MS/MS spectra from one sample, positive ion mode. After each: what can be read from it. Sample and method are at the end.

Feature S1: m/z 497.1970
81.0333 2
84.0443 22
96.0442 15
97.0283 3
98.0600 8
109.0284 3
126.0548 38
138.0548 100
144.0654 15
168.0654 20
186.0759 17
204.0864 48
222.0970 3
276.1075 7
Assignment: [M+H]+ of (NAG)(NAM)-None (C19H32N2O13); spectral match. CC(=O)NC1C(OC2C(CO)OC(O)C(NC(C)=O)C2OC(C)C(=O)O)OC(CO)C(O)C1O Isomers are not excluded. (Organic oxygen compounds / Organooxygen compounds). Observed at 1.1 min.
Peak formulas, by exact mass: m/z 276.1075 C11H18NO7+ from *C1C(CO)OC(O)C(NC(C)=O)C1OC(C)C(=O)O; m/z 204.0864 C8H14NO5+ HexNAc oxonium; m/z 186.0759 C8H12NO4+; m/z 168.0654 C8H10NO3+; m/z 144.0654 C6H10NO3+; m/z 138.0548 C7H8NO2+; m/z 126.0548 C6H8NO2+; m/z 98.0600 C5H8NO+; m/z 84.0443 C4H6NO+

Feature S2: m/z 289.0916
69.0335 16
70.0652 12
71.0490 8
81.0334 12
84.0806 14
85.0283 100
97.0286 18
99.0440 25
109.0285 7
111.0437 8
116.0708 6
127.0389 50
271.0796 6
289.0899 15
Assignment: Level 4: C12H16O8 | [M+H]+. Observed at 1.3 min.
Peak formulas, by exact mass: m/z 289.0899 C12H17O8+ precursor; m/z 127.0389 C6H7O3+; m/z 111.0437 C6H7O2+; m/z 109.0285 C6H5O2+; m/z 99.0440 C5H7O2+; m/z 97.0286 C5H5O2+; m/z 85.0283 C4H5O2+; m/z 81.0334 C5H5O+; m/z 71.0490 C4H7O+; m/z 69.0335 C4H5O+

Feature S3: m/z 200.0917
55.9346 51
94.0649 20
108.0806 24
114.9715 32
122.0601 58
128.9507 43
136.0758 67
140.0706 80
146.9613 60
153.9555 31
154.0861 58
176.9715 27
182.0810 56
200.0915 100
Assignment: Ion formula C9H14NO4+; adduct and structure open. Estimated probability 0.99. Observed at 1.9 min.
Peak formulas, by exact mass: m/z 200.0915 C9H14NO4+ precursor; m/z 182.0810 C9H12NO3+ loss of H2O; m/z 154.0861 C8H12NO2+ loss of CH2O2; m/z 140.0706 C7H10NO2+ loss of C2H4O2; m/z 136.0758 C8H10NO+ loss of CH2O2 + H2O; m/z 122.0601 C7H8NO+ loss of C2H6O3; m/z 108.0806 C7H10N+ loss of C2H4O4; m/z 94.0649 C6H8N+

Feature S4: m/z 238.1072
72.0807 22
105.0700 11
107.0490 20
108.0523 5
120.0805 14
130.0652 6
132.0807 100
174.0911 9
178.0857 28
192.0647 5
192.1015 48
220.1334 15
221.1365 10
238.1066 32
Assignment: C12H16NO4+; most likely C12H15NO4 as [M+H]+. No structure assigned. Class: Carboxylic acids and derivatives. Estimated probability 0.92. Observed at 2.3 min.
Chance of each structure for C12H15NO4 [M+H]+: 2-(2-carboxyethylamino)-3-phenylpropanoic acid, O=C(O)CCNC(Cc1ccccc1)C(=O)O (in silico) 22%; not listed 78%
Peak formulas, by exact mass: m/z 238.1066 C12H16NO4+ precursor; m/z 192.1015 C11H14NO2+ loss of CH2O2; m/z 192.0647 C10H10NO3+ loss of C2H6O; m/z 178.0857 C10H12NO2+ loss of C2H4O2; m/z 174.0911 C11H12NO+ loss of CH2O2 + H2O; m/z 132.0807 C9H10N+; m/z 130.0652 C9H8N+; m/z 120.0805 C8H10N+; m/z 107.0490 C7H7O+; m/z 105.0700 C8H9+; m/z 72.0807 C4H10N+

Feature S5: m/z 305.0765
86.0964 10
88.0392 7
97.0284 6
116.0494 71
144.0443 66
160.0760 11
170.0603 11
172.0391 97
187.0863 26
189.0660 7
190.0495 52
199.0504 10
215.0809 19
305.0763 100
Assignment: C14H13N2O6+; most likely C14H12N2O6 as [M+H]+. No structure assigned. Class: Carboxylic acids and derivatives. Estimated probability 0.98. Observed at 2.5 min.
Chance of each structure for C14H12N2O6 [M+H]+: 2-(2-oxo-1,2-dihydroquinoline-4-carboxamido)succinic acid, O=C(O)CC(NC(=O)c1cc(O)nc2ccccc12)C(=O)O 17%; not listed 83%
Peak formulas, by exact mass: m/z 305.0763 C14H13N2O6+ precursor; m/z 215.0809 C12H11N2O2+ loss of C2H2O4; m/z 199.0504 C11H7N2O2+; m/z 190.0495 C10H8NO3+; m/z 189.0660 C10H9N2O2+; m/z 187.0863 C11H11N2O+; m/z 172.0391 C10H6NO2+; m/z 170.0603 C11H8NO+; m/z 160.0760 C10H10NO+; m/z 144.0443 C9H6NO+; m/z 116.0494 C8H6N+; m/z 97.0284 C5H5O2+; m/z 88.0392 C3H6NO2+

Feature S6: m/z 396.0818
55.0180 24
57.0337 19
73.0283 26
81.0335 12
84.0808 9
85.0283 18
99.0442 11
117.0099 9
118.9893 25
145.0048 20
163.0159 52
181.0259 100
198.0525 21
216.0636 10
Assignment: Ion formula C12H24Cl2NO9+; adduct and structure open. Class: Organooxygen compounds. Estimated probability 0.94. Observed at 2.8 min.
Peak formulas, by exact mass: m/z 216.0636 C6H15ClNO5+; m/z 198.0525 C6H13ClNO4+; m/z 181.0259 C6H10ClO4+; m/z 163.0159 C6H8ClO3+; m/z 145.0048 C6H6ClO2+; m/z 118.9893 C4H4ClO2+; m/z 117.0099 C5H6ClO+; m/z 99.0442 C5H7O2+; m/z 85.0283 C4H5O2+; m/z 81.0335 C5H5O+; m/z 73.0283 C3H5O2+; m/z 57.0337 C3H5O+; m/z 55.0180 C3H3O+

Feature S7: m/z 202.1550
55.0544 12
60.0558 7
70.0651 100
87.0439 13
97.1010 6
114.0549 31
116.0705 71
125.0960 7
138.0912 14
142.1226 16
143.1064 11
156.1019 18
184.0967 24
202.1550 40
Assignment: C9H20N3O2+; most likely C9H19N3O2 as [M+H]+. No structure assigned. Estimated probability 0.96. Observed at 2.9 min.
Chance of each structure for C9H19N3O2 [M+H]+: 5-(diaminomethylideneamino)-2-propylpentanoic acid, CCCC(CCCN=C(N)N)C(=O)O 18%; 5-(diaminomethylideneamino)-2-propan-2-ylpentanoic acid, CC(C)C(CCCN=C(N)N)C(=O)O 5%; 2-(4-hydroxy-6-methyl-5-oxoheptyl)guanidine, CC(C)C(=O)C(O)CCCN=C(N)N 3%; 8-(diaminomethylideneamino)octanoic acid, NC(N)=NCCCCCCCC(=O)O 3%; not listed 71%
Peak formulas, by exact mass: m/z 202.1550 C9H20N3O2+ precursor; m/z 156.1019 C8H14NO2+ loss of CH6N2; m/z 143.1064 C8H15O2+ loss of CH5N3; m/z 142.1226 C8H16NO+ loss of CH4N2O; m/z 138.0912 C8H12NO+ loss of CH8N2O; m/z 125.0960 C8H13O+ loss of CH7N3O; m/z 116.0705 C5H10NO2+ loss of C4H10N2; m/z 114.0549 C5H8NO2+ loss of C4H12N2; m/z 97.1010 C7H13+; m/z 87.0439 C4H7O2+; m/z 70.0651 C4H8N+; m/z 55.0544 C4H7+

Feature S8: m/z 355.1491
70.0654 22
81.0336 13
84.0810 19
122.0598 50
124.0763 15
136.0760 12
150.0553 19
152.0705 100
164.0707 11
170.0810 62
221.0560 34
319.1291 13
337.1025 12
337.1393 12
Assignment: Ion formula probably C16H23N2O7+. Estimated probability 0.50. Observed at 3.1 min.
Peak formulas, by exact mass: m/z 337.1393 C16H21N2O6+ loss of H2O; m/z 319.1291 C16H19N2O5+ loss of 2 H2O; m/z 221.0560 C10H9N2O4+; m/z 170.0810 C8H12NO3+; m/z 164.0707 C9H10NO2+; m/z 152.0705 C8H10NO2+; m/z 150.0553 C8H8NO2+; m/z 136.0760 C8H10NO+; m/z 124.0763 C7H10NO+; m/z 122.0598 C7H8NO+; m/z 84.0810 C5H10N+; m/z 81.0336 C5H5O+; m/z 70.0654 C4H8N+

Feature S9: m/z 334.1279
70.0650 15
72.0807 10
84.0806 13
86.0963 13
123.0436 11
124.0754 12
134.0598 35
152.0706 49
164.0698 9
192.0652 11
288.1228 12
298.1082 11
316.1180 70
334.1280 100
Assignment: Ion formula C17H20NO6+; adduct and structure open. Estimated probability 0.98. Observed at 3.2 min.
Peak formulas, by exact mass: m/z 334.1280 C17H20NO6+ precursor; m/z 316.1180 C17H18NO5+ loss of H2O; m/z 298.1082 C17H16NO4+ loss of 2 H2O; m/z 288.1228 C16H18NO4+ loss of CH2O2; m/z 192.0652 C10H10NO3+; m/z 164.0698 C9H10NO2+; m/z 152.0706 C8H10NO2+; m/z 134.0598 C8H8NO+; m/z 124.0754 C7H10NO+; m/z 123.0436 C7H7O2+; m/z 86.0963 C5H12N+; m/z 84.0806 C5H10N+; m/z 72.0807 C4H10N+; m/z 70.0650 C4H8N+

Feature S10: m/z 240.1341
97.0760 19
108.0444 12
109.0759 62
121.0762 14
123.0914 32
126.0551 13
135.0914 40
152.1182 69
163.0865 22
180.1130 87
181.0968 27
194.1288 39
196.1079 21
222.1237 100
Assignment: Level 4: C11H17N3O3 | [M+H]+. Observed at 3.3 min.
Peak formulas, by exact mass: m/z 222.1237 C11H16N3O2+ loss of H2O; m/z 196.1079 C9H14N3O2+ loss of C2H4O; m/z 194.1288 C10H16N3O+ loss of CH2O2; m/z 181.0968 C9H13N2O2+ loss of C2H5NO; m/z 180.1130 C9H14N3O+ loss of C2H4O2; m/z 163.0865 C9H11N2O+ loss of C2H7NO2; m/z 152.1182 C8H14N3+ loss of C3H4O3; m/z 135.0914 C8H11N2+; m/z 126.0551 C6H8NO2+; m/z 123.0914 C7H11N2+; m/z 121.0762 C7H9N2+; m/z 109.0759 C6H9N2+; m/z 108.0444 C6H6NO+; m/z 97.0760 C5H9N2+

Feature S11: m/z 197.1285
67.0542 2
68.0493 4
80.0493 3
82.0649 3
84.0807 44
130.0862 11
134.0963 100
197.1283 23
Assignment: Ion formula C10H17N2O2+; adduct and structure open. Class: Carboxylic acids and derivatives. Estimated probability 0.97. Observed at 3.3 min.
Peak formulas, by exact mass: m/z 197.1283 C10H17N2O2+ precursor; m/z 134.0963 C9H12N+ loss of CH5NO2; m/z 130.0862 C6H12NO2+ loss of C4H5N; m/z 84.0807 C5H10N+; m/z 68.0493 C4H6N+

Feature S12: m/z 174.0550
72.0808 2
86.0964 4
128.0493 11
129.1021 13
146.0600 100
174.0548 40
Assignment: C10H8NO2+; most likely C10H7NO2 as [M+H]+. No structure assigned. Estimated probability 0.97. Observed at 3.4 min.
Chance of each structure for C10H7NO2 [M+H]+: N-Phenylmaleimide, O=C1C=CC(=O)N1c1ccccc1 6%; 2-quinolinecarboxylic acid, O=C(O)c1ccc2ccccc2n1 5%; not listed 89%
Peak formulas, by exact mass: m/z 174.0548 C10H8NO2+ precursor; m/z 146.0600 C9H8NO+ loss of CO; m/z 128.0493 C9H6N+ loss of CH2O2

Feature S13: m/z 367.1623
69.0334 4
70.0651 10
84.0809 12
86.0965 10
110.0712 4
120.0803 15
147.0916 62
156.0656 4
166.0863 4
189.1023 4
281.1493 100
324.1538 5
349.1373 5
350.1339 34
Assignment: Ion formula C16H28KN2O5+; adduct and structure open. This ion alone may not settle the call. Estimated probability 0.93. Observed at 3.6 min.
Peak formulas, by exact mass: m/z 281.1493 C14H21N2O4+ loss of C2H7KO; m/z 189.1023 C11H13N2O+; m/z 166.0863 C9H12NO2+; m/z 156.0656 C7H10NO3+; m/z 147.0916 C9H11N2+; m/z 120.0803 C8H10N+; m/z 86.0965 C5H12N+; m/z 84.0809 C5H10N+; m/z 70.0651 C4H8N+; m/z 69.0334 C4H5O+

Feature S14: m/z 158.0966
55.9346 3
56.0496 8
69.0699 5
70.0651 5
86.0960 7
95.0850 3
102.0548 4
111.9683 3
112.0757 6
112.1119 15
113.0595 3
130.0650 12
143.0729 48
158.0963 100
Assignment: Ion formula C11H12N+; adduct and structure open. Possibly formed in the source. Estimated probability 1.00. Observed at 3.6 min.
Peak formulas, by exact mass: m/z 158.0963 C11H12N+ precursor; m/z 143.0729 C10H9N+•; m/z 130.0650 C9H8N+ loss of C2H4; m/z 70.0651 C4H8N+ loss of C7H4; m/z 69.0699 C5H9+ loss of C6H3N; m/z 56.0496 C3H6N+

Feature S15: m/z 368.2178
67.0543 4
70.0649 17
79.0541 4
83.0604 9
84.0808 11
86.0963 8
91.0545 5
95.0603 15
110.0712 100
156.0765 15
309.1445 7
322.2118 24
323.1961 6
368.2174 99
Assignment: C18H30N3O5+; most likely C18H29N3O5 as [M+H]+. No structure assigned. Estimated probability 0.92. Observed at 3.6 min.
Chance of each structure for C18H29N3O5 [M+H]+: O=C(O)CCCCCCCCCCC(=O)NC(Cc1cnc[nH]1)C(=O)O (in silico) 21%; not listed 79%
Peak formulas, by exact mass: m/z 368.2174 C18H30N3O5+ precursor; m/z 323.1961 C17H27N2O4+ loss of CH3NO; m/z 322.2118 C17H28N3O3+ loss of CH2O2; m/z 309.1445 C15H21N2O5+ loss of C3H9N; m/z 156.0765 C6H10N3O2+; m/z 110.0712 C5H8N3+; m/z 95.0603 C5H7N2+; m/z 91.0545 C7H7+; m/z 86.0963 C5H12N+; m/z 84.0808 C5H10N+; m/z 83.0604 C4H7N2+; m/z 79.0541 C6H7+; m/z 70.0649 C4H8N+; m/z 67.0543 C5H7+

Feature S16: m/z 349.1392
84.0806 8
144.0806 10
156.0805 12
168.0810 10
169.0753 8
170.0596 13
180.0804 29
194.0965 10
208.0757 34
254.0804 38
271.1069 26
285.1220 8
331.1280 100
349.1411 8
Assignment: C17H21N2O6+; most likely C17H20N2O6 as [M+H]+. No structure assigned. Estimated probability 0.89. Observed at 3.7 min.
Peak formulas, by exact mass: m/z 349.1411 C17H21N2O6+ precursor; m/z 331.1280 C17H19N2O5+ loss of H2O; m/z 285.1220 C16H17N2O3+ loss of CH2O2 + H2O; m/z 271.1069 C15H15N2O3+ loss of C2H6O3; m/z 254.0804 C15H12NO3+ loss of C2H9NO3; m/z 208.0757 C14H10NO+; m/z 194.0965 C14H12N+; m/z 180.0804 C13H10N+; m/z 170.0596 C11H8NO+; m/z 169.0753 C11H9N2+; m/z 168.0810 C12H10N+; m/z 156.0805 C11H10N+; m/z 144.0806 C10H10N+; m/z 84.0806 C5H10N+

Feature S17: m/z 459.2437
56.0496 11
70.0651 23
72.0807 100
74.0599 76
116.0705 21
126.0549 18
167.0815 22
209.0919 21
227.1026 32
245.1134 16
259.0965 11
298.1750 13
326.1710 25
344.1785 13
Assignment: C20H35N4O8+; most likely C20H34N4O8 as [M+H]+. No structure assigned. Estimated probability 0.95. Observed at 3.8 min.
Chance of each structure for C20H34N4O8 [M+H]+: CC(=O)NC(C(=O)NC(C(=O)NC(C(=O)N1CCCC1C(=O)O)C(C)C)C(C)O)C(C)O (in silico) 18%; not listed 82%
Peak formulas, by exact mass: m/z 326.1710 C15H24N3O5+; m/z 298.1750 C14H24N3O4+; m/z 245.1134 C10H17N2O5+; m/z 227.1026 C10H15N2O4+; m/z 209.0919 C10H13N2O3+; m/z 167.0815 C8H11N2O2+; m/z 126.0549 C6H8NO2+; m/z 116.0705 C5H10NO2+; m/z 74.0599 C3H8NO+; m/z 72.0807 C4H10N+; m/z 70.0651 C4H8N+; m/z 56.0496 C3H6N+

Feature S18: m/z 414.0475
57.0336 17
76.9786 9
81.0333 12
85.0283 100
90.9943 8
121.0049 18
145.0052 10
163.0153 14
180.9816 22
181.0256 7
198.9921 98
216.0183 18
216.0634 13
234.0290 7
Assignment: [M+NH4]+ of C12H19Cl3O8. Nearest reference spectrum Sucralose, OCC1OC(OC2(CCl)OC(CCl)C(O)C2O)C(O)C(O)C1Cl; the fit is partial, so an isomer is as likely. Class: Organic oxygen compounds / Organooxygen compounds. Observed at 3.8 min.
Peak formulas, by exact mass: m/z 234.0290 C6H14Cl2NO4+; m/z 216.0634 C6H15ClNO5+; m/z 216.0183 C6H12Cl2NO3+; m/z 198.9921 C6H9Cl2O3+; m/z 181.0256 C6H10ClO4+; m/z 180.9816 C6H7Cl2O2+; m/z 163.0153 C6H8ClO3+; m/z 145.0052 C6H6ClO2+; m/z 121.0049 C4H6ClO2+; m/z 90.9943 C3H4ClO+; m/z 85.0283 C4H5O2+

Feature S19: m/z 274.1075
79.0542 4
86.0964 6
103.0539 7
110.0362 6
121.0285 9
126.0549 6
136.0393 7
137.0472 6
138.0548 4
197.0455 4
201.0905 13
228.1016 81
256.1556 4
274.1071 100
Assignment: C15H16NO4+; most likely C15H15NO4 as [M+H]+. No structure assigned. Class: Carboxylic acids and derivatives. Estimated probability 0.96. Observed at 4.0 min.
Peak formulas, by exact mass: m/z 274.1071 C15H16NO4+ precursor; m/z 228.1016 C14H14NO2+ loss of CH2O2; m/z 201.0905 C13H13O2+ loss of C2H3NO2; m/z 138.0548 C7H8NO2+; m/z 136.0393 C7H6NO2+; m/z 126.0549 C6H8NO2+; m/z 121.0285 C7H5O2+; m/z 103.0539 C8H7+; m/z 79.0542 C6H7+

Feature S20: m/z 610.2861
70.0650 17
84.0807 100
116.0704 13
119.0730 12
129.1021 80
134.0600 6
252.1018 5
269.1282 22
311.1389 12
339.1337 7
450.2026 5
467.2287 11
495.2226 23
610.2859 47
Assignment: C31H40N5O8+; most likely C31H39N5O8 as [M+H]+. No structure assigned. Class: Carboxylic acids and derivatives. Estimated probability 0.97. Observed at 4.0 min.
Peak formulas, by exact mass: m/z 610.2859 C31H40N5O8+ precursor; m/z 495.2226 C26H31N4O6+; m/z 467.2287 C25H31N4O5+; m/z 450.2026 C25H28N3O5+; m/z 339.1337 C19H19N2O4+; m/z 311.1389 C18H19N2O3+; m/z 269.1282 C16H17N2O2+; m/z 252.1018 C16H14NO2+; m/z 134.0600 C8H8NO+; m/z 129.1021 C6H13N2O+; m/z 119.0730 C8H9N+•; m/z 116.0704 C5H10NO2+; m/z 84.0807 C5H10N+; m/z 70.0650 C4H8N+

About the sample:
Source: Mus musculus
MS platform: Q Exactive
Preparation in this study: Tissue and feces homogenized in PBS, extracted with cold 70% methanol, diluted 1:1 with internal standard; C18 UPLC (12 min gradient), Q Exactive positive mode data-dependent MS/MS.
Sample: material: cecum; extract: 70% methanol
Data set: BAAT knockout mouse metabolome
Keywords: Mouse, bile acid, BAAT
MassIVE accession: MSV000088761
